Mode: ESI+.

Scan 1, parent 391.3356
m/z 81.0698: 8% "C6H9+"; 95.0855: 22% "C7H11+"; 105.0696: 9% "C8H9+"; 109.1008: 9% "C8H13+"; 121.1009: 8% "C9H13+"; 123.1171: 9% "C9H15+"; 133.1011: 10% "C10H13+"; 173.1322: 8% "C13H17+"; 199.1477: 8% "C15H19+"; 201.1630: 17% "C15H21+"; 203.1789: 8% "C15H23+"; 213.1633: 8% "C16H21+"; 241.1945: 10% "C18H25+"; 391.3355: 100% "C29H43+ (precursor)".
Composition C29H43+; not identified further. Another ion of the same compound would help confirm this. Retention 7.3 min.

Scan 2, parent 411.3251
m/z 81.0700: 2% "C6H9+"; 95.0854: 4% "C7H11+"; 107.0853: 2% "C8H11+"; 109.1010: 4% "C8H13+"; 119.0854: 3% "C9H11+"; 121.1008: 2% "C9H13+"; 133.1008: 3% "C10H13+"; 147.1167: 3% "C11H15+"; 175.1117: 3% "C12H15O+"; 189.1268: 2% "C13H17O+"; 189.1637: 3% "C14H21+"; 203.1428: 13% "C14H19O+"; 217.1584: 10% "C15H21O+"; 411.3249: 100% "C28H43O2+ (precursor)".
Composition C28H43O2+; not identified further. Retention 7.3 min.

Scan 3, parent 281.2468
m/z 67.0545: 51% "C5H7+"; 69.0701: 71% "C5H9+"; 81.0699: 100% "C6H9+"; 83.0855: 87% "C6H11+"; 93.0698: 32% "C7H9+"; 95.0854: 98% "C7H11+"; 97.1010: 65% "C7H13+"; 107.0855: 32% "C8H11+"; 109.1010: 58% "C8H13+"; 121.1010: 61% "C9H13+"; 135.1167: 48% "C10H15+"; 149.1321: 38% "C11H17+"; 263.2364: 37% "C18H31O+"; 281.2476: 46% "C18H33O2+ (precursor)".
Composition C18H33O2+; not identified further. Retention 7.5 min.

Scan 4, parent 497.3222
m/z 57.0704: 5% "C4H9+"; 95.0852: 8% "C7H11+"; 97.1012: 7% "C7H13+"; 97.9280: 5%; 98.9840: 45% "H4O4P+"; 109.1008: 4% "C8H13+"; 118.0240: 4%; 155.0100: 100% "C3H8O5P+"; 173.0212: 21% "C3H10O6P+"; 205.0253: 5% "C7H10O5P+"; 229.0469: 8% "C6H14O7P+"; 426.1670: 5%.
[M+H]+ of LPG O-18:1, C24H49O8P. Retention 7.5 min.

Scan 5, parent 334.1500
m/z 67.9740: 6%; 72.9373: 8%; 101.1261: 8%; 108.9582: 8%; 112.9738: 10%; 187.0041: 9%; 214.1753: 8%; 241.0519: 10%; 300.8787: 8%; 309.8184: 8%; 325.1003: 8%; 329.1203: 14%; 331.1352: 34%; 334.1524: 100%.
No confident match or formula. Retention 7.5 min.

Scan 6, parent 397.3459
m/z 81.0698: 12% "C6H9+"; 95.0852: 19% "C7H11+"; 97.0647: 15% "C6H9O+"; 107.0851: 14% "C8H11+"; 109.1011: 22% "C8H13+"; 119.0851: 14% "C9H11+"; 121.1010: 12% "C9H13+"; 133.1011: 15% "C10H13+"; 147.1163: 22% "C11H15+"; 175.1478: 15% "C13H19+"; 189.1634: 100% "C14H21+"; 191.1791: 21% "C14H23+"; 203.1790: 14% "C15H23+"; 397.3463: 74% "C28H45O+ (precursor)".
Composition C28H45O+; not identified further. Retention 7.5 min.

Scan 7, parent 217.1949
m/z 80.9477: 11%; 81.0698: 18% "C6H9+"; 95.0853: 19% "C7H11+"; 105.0699: 19% "C8H9+"; 107.0850: 10% "C8H11+"; 109.1011: 22% "C8H13+"; 119.0854: 37% "C9H11+"; 121.1010: 19% "C9H13+"; 123.1161: 11% "C9H15+"; 133.1010: 19% "C10H13+"; 147.1165: 26% "C11H15+"; 161.1326: 40% "C12H17+"; 175.1478: 11% "C13H19+"; 217.1949: 100% "C16H25+ (precursor)".
Composition C16H25+; not identified further. Retention 7.6 min.

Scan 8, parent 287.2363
m/z 57.0702: 6% "C4H9+"; 71.0858: 9% "C5H11+"; 85.1012: 7% "C6H13+"; 105.0700: 25% "C8H9+"; 117.0693: 13% "C9H9+"; 129.0696: 7% "C10H9+"; 131.0858: 25% "C10H11+"; 143.0856: 7% "C11H11+"; 145.1012: 13% "C11H13+"; 157.1013: 15% "C12H13+"; 185.1324: 8% "C14H17+"; 243.2105: 7% "C18H27+"; 269.2262: 49% "C20H29+"; 287.2363: 100% "C20H31O+ (precursor)".
Composition C20H31O+; not identified further. Retention 7.8 min.

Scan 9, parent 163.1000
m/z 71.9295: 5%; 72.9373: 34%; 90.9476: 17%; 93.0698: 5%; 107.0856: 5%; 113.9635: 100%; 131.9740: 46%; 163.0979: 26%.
No annotation. Retention 7.8 min.

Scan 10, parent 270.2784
m/z 57.0703: 19% "C4H9+"; 71.0858: 27% "C5H11+"; 101.0378: 4%; 157.8980: 4%; 158.1537: 33% "C9H20NO+"; 270.2783: 100% "C17H36NO+ (precursor)".
Likely formula C17H35NO ([M+H]+, ion C17H36NO+). Retention 7.9 min.
Structure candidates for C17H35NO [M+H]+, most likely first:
  N,N-bis(2-ethylhexyl)formamide, CCCCC(CC)CN(C=O)CC(CC)CCCC (28%)
  N,N-dioctylformamide, CCCCCCCCN(C=O)CCCCCCCC (6%)
  N-octylnonanamide, CCCCCCCCNC(=O)CCCCCCCC (4%)
  something else (62%)

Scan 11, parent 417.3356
m/z 69.0703: 10% "C5H9+"; 115.0752: 6% "C6H11O2+"; 142.9083: 4%; 147.1171: 10% "C11H15+"; 159.1178: 7%; 161.1331: 9% "C12H17+"; 173.1321: 6% "C13H17+"; 255.2102: 97% "C19H27+"; 273.2205: 100% "C19H29O+"; 417.3355: 22% "C27H45O3+ (precursor)".
Putatively Tigogenin (C27H44O3, [M+H]+): CC1CCC2(OC1)OC1CC3C4CCC5CC(O)CCC5(C)C4CCC3(C)C1C2C. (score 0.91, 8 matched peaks). Retention 7.9 min.

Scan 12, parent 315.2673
m/z 95.0854: 24% "C7H11+"; 107.0853: 18% "C8H11+"; 109.1009: 32% "C8H13+"; 121.1010: 17% "C9H13+"; 147.1165: 15% "C11H15+"; 161.1321: 16% "C12H17+"; 173.1325: 22% "C13H17+"; 187.1481: 46% "C14H19+"; 189.1634: 14% "C14H21+"; 201.1630: 19% "C15H21+"; 203.1793: 50% "C15H23+"; 243.2102: 48% "C18H27+"; 297.2568: 95% "C22H33+"; 315.2674: 100% "C22H35O+ (precursor)".
Composition C22H35O+; not identified further. Class: Steroids and steroid derivatives. Retention 8.0 min.

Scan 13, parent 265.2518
m/z 55.0546: 28% "C4H7+"; 67.0544: 38% "C5H7+"; 69.0701: 74% "C5H9+"; 81.0699: 63% "C6H9+"; 83.0855: 61% "C6H11+"; 93.0697: 29% "C7H9+"; 95.0853: 64% "C7H11+"; 97.1010: 47% "C7H13+"; 109.1009: 40% "C8H13+"; 121.1009: 54% "C9H13+"; 135.1165: 52% "C10H15+"; 149.1321: 34% "C11H17+"; 247.2411: 57% "C18H31+"; 265.2519: 100% "C18H33O+ (precursor)".
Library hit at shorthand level: FA 18:1 | C18H34O2 | [M+H-H2O]+. Retention 8.0 min.

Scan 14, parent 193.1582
m/z 81.0698: 16% "C6H9+"; 93.0696: 9% "C7H9+"; 95.0854: 23% "C7H11+"; 105.0697: 13% "C8H9+"; 107.0853: 11% "C8H11+"; 109.1010: 9% "C8H13+"; 119.0853: 33% "C9H11+"; 121.1009: 14% "C9H13+"; 133.1009: 27% "C10H13+"; 135.0438: 22%; 135.1162: 12% "C10H15+"; 147.1167: 12% "C11H15+"; 175.1478: 100% "C13H19+"; 193.1582: 32% "C13H21O+ (precursor)".
Composition C13H21O+; not identified further. Retention 8.0 min.

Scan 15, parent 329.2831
m/z 81.0699: 30% "C6H9+"; 95.0853: 77% "C7H11+"; 107.0852: 42% "C8H11+"; 109.1010: 100% "C8H13+"; 121.1008: 58% "C9H13+"; 123.1167: 40% "C9H15+"; 161.1323: 26% "C12H17+"; 173.1320: 23% "C13H17+"; 187.1483: 27% "C14H19+"; 201.1628: 43% "C15H21+"; 217.1953: 40% "C16H25+"; 257.2259: 49% "C19H29+"; 311.2719: 67% "C23H35+"; 329.2831: 84% "C23H37O+ (precursor)".
Composition C23H37O+; not identified further. Retention 8.0 min.

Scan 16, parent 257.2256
m/z 69.0701: 18% "C5H9+"; 93.0698: 10% "C7H9+"; 95.0853: 8% "C7H11+"; 107.0851: 8% "C8H11+"; 111.1167: 29% "C8H15+"; 119.0852: 9% "C9H11+"; 121.1009: 14% "C9H13+"; 133.1009: 20% "C10H13+"; 135.1165: 9% "C10H15+"; 147.1166: 34% "C11H15+"; 161.1320: 11% "C12H17+"; 187.1481: 10% "C14H19+"; 201.1634: 10% "C15H21+"; 257.2259: 100% "C19H29+ (precursor)".
Composition C19H29+; not identified further. Retention 8.0 min.

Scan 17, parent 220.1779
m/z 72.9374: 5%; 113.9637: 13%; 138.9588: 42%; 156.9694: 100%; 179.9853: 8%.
Unassigned. Retention 8.0 min.

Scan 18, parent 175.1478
m/z 69.0701: 8% "C5H9+"; 81.0699: 5% "C6H9+"; 91.0542: 3% "C7H7+"; 92.8995: 6%; 93.0698: 3% "C7H9+"; 95.0853: 7% "C7H11+"; 105.0697: 10% "C8H9+"; 107.0854: 4% "C8H11+"; 119.0854: 57% "C9H11+"; 133.1010: 36% "C10H13+"; 133.9276: 7%; 147.1167: 10% "C11H15+"; 151.9385: 18%; 175.1479: 100% "C13H19+ (precursor)".
Composition C13H19+; not identified further. Retention 8.1 min.

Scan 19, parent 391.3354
m/z 81.0699: 12% "C6H9+"; 95.0854: 18% "C7H11+"; 107.0855: 11% "C8H11+"; 109.1009: 14% "C8H13+"; 121.1010: 12% "C9H13+"; 135.1163: 11% "C10H15+"; 145.1010: 17% "C11H13+"; 157.1009: 12% "C12H13+"; 159.1167: 15% "C12H15+"; 173.1321: 15% "C13H17+"; 177.1637: 19% "C13H21+"; 199.1478: 33% "C15H19+"; 201.1635: 61% "C15H21+"; 391.3354: 100% "C29H43+ (precursor)".
Composition C29H43+; not identified further. Another ion of the same compound would help confirm this. Retention 8.1 min.

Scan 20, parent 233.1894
m/z 95.0855: 15% "C7H11+"; 105.0696: 20% "C8H9+"; 107.0854: 31% "C8H11+"; 109.1012: 15% "C8H13+"; 119.0854: 25% "C9H11+"; 121.1012: 24% "C9H13+"; 131.0854: 52% "C10H11+"; 133.1009: 36% "C10H13+"; 145.1009: 28% "C11H13+"; 159.1166: 34% "C12H15+"; 173.1324: 22% "C13H17+"; 175.1479: 59% "C13H19+"; 215.1794: 100% "C16H23+"; 233.1903: 43% "C16H25O+ (precursor)".
Composition C16H25O+; not identified further. Retention 8.1 min.

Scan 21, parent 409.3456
m/z 81.0700: 21% "C6H9+"; 95.0854: 34% "C7H11+"; 107.0854: 22% "C8H11+"; 109.1011: 27% "C8H13+"; 121.1010: 26% "C9H13+"; 159.1167: 23% "C12H15+"; 175.1480: 20% "C13H19+"; 177.1636: 27% "C13H21+"; 187.1478: 24% "C14H19+"; 189.1636: 20% "C14H21+"; 201.1635: 54% "C15H21+"; 203.1792: 23% "C15H23+"; 215.1792: 30% "C16H23+"; 409.3460: 100% "C29H45O+ (precursor)".
Composition C29H45O+; not identified further. Retention 8.1 min.

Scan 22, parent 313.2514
m/z 57.0703: 17% "C4H9+"; 69.0702: 18% "C5H9+"; 81.0700: 23% "C6H9+"; 95.0852: 28% "C7H11+"; 121.1009: 17% "C9H13+"; 139.1117: 24% "C9H15O+"; 147.1169: 10% "C11H15+"; 161.1328: 45% "C12H17+"; 175.1484: 25% "C13H19+"; 185.1319: 20% "C14H17+"; 199.1481: 30% "C15H19+"; 255.2108: 25% "C19H27+"; 295.2419: 69% "C22H31+"; 313.2518: 100% "C22H33O+ (precursor)".
Composition C22H33O+; not identified further. Retention 8.1 min.
Structure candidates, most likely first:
  CC(C=O)C1CCC2C3=CC=C4CCCCC4(C)C3CCC21C as [M+H]+ (11%)
  CC(C=O)C1CCC2C3CC=C4CC(O)CCC4(C)C3CCC12C as [M+H-H2O]+ (8%)
  CC(=O)C1CCC2C3=CC=C4CC(C)CCC4(C)C3CCC12C as [M+H]+ (4%)
  CC(=O)C1C(C)CC2C3CCC4CC=CCC4(C)C3=CCC21C as [M+H]+ (4%)
  something else (73%)

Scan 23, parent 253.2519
m/z 55.0546: 10% "C4H7+"; 57.0702: 100% "C4H9+"; 67.0544: 37% "C5H7+"; 69.0702: 26% "C5H9+"; 71.0857: 100% "C5H11+"; 81.0700: 65% "C6H9+"; 83.0854: 18% "C6H11+"; 95.0854: 35% "C7H11+"; 97.1010: 23% "C7H13+"; 109.1012: 39% "C8H13+"; 123.1167: 41% "C9H15+"; 127.1115: 7% "C8H15O+"; 141.1271: 64% "C9H17O+"; 253.2520: 25% "C17H33O+ (precursor)".
Composition C17H33O+; not identified further. Retention 8.1 min.

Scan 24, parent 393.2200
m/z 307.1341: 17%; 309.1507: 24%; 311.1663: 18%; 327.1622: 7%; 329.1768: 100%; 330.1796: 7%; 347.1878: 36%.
Unknown. Retention 8.2 min.

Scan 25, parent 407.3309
m/z 95.0854: 20% "C7H11+"; 107.0854: 21% "C8H11+"; 109.1012: 21% "C8H13+"; 121.1006: 23% "C9H13+"; 145.1009: 16% "C11H13+"; 147.1166: 16% "C11H15+"; 159.1173: 26% "C12H15+"; 163.1478: 15% "C12H19+"; 177.1637: 18% "C13H21+"; 187.1482: 27% "C14H19+"; 201.1633: 58% "C15H21+"; 203.1795: 17% "C15H23+"; 215.1792: 25% "C16H23+"; 407.3308: 100% "C29H43O+ (precursor)".
Composition C29H43O+; not identified further. Retention 8.3 min.

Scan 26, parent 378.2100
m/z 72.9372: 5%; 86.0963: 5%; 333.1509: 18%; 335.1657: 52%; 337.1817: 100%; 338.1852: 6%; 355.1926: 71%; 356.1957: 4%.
Unknown. Retention 8.4 min.

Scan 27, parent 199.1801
m/z 74.0966: 100% "C4H12N+"; 80.9479: 6%; 83.0855: 5% "C6H11+"; 91.0542: 28% "C7H7+"; 92.0575: 7%; 100.0755: 31% "C5H10NO+"; 115.9641: 7%; 117.9594: 29%; 134.9722: 6%; 135.9706: 11%; 158.1538: 10% "C9H20NO+"; 169.8451: 5%; 199.1794: 31% "C11H23N2O+ (precursor)".
Likely formula C11H22N2O ([M+H]+, ion C11H23N2O+). Retention 8.4 min.
Structure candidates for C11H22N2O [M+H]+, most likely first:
  3-cyclohexyl-1,1-diethylurea, CCN(CC)C(=O)NC1CCCCC1 (38%)
  something else (62%)

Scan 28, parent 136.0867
m/z 70.9419: 8%; 88.9525: 4%; 91.0544: 5%; 93.0697: 8%; 94.0650: 6% "C6H8N+"; 94.8996: 6%; 95.0602: 22% "C5H7N2+"; 95.0851: 8%; 96.0682: 9%; 107.0852: 7%; 109.0759: 43% "C6H9N2+"; 110.0600: 5%; 119.0609: 4% "C7H7N2+"; 136.0868: 100% "C7H10N3+ (precursor)".
Composition C7H10N3+; not identified further. Retention 8.4 min.

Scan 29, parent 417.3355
m/z 69.0701: 18% "C5H9+"; 147.1166: 20% "C11H15+"; 159.1165: 18% "C12H15+"; 161.1322: 24% "C12H17+"; 173.1334: 9%; 255.2103: 98% "C19H27+"; 256.2146: 8%; 273.2208: 100% "C19H29O+"; 274.2257: 9%; 417.3350: 21% "C27H45O3+ (precursor)".
Neutral formula C27H44O3 ([M+H]+); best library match Tigogenin, SMILES CC1CCC2(OC1)OC1CC3C4CCC5CC(O)CCC5(C)C4CCC3(C)C1C2C. Retention 8.4 min.

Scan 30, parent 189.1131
m/z 73.0508: 3%; 107.0607: 5% "C6H7N2+"; 148.0865: 19% "C8H10N3+"; 149.0229: 14%; 172.0865: 18% "C10H10N3+"; 189.1133: 100% "C10H13N4+ (precursor)".
Composition C10H13N4+; not identified further. Retention 8.7 min.

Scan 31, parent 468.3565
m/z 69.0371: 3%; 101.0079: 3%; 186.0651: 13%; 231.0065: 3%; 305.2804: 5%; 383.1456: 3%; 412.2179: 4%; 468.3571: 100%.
Not annotated. Retention 8.8 min.

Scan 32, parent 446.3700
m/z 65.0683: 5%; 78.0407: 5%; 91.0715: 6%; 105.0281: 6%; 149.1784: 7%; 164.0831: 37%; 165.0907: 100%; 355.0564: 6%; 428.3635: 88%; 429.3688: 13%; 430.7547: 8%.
Not annotated. Retention 8.8 min.

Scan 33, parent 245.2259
m/z 81.0700: 17% "C6H9+"; 93.0699: 14% "C7H9+"; 95.0856: 25% "C7H11+"; 105.0698: 20% "C8H9+"; 119.0853: 22% "C9H11+"; 121.1010: 17% "C9H13+"; 133.1008: 37% "C10H13+"; 135.1165: 17% "C10H15+"; 147.1168: 29% "C11H15+"; 161.1324: 29% "C12H17+"; 163.1474: 13% "C12H19+"; 175.1481: 18% "C13H19+"; 189.1632: 16% "C14H21+"; 245.2261: 100% "C18H29+ (precursor)".
Composition C18H29+; not identified further. Retention 8.9 min.

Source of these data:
Organism: Mus musculus
Acquired on: Q Exactive
Study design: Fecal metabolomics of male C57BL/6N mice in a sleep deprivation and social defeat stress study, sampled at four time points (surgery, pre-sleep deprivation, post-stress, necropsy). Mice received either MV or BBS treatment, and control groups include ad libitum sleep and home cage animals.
Strain: C57BL/6N
Material: stool
Extract: methanol-water (1:1)
Sleep: ad libitum
Method: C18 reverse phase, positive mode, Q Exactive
Time: post stress
Treatment: BBS (control)
Latitude and longitude as deposited: 42.06 N, 87.67 W
Project: ONR Primary - Stool
